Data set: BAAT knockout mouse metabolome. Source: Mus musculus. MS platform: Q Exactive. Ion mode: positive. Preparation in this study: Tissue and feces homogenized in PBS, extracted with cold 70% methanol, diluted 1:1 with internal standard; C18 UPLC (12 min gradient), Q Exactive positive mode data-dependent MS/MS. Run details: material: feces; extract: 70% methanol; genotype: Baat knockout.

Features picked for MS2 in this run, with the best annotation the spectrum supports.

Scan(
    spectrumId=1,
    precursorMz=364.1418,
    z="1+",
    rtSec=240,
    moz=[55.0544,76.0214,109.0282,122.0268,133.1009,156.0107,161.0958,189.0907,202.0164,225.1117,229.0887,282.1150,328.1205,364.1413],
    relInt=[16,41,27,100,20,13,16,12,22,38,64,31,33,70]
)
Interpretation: C15H26NO7S+; most likely C15H25NO7S as [M+H]+. No structure assigned.

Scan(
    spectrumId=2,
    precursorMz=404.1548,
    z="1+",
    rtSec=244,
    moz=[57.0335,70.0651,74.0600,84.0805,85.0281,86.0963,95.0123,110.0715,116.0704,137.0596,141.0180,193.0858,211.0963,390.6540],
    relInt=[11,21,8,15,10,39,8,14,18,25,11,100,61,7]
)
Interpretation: Best ion formula, uncertain: C17H26NO10+.

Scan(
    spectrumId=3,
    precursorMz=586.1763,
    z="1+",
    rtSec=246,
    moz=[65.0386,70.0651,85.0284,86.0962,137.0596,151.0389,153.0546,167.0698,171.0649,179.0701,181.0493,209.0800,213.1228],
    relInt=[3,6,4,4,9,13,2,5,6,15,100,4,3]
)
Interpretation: The ion is C25H32NO15+.
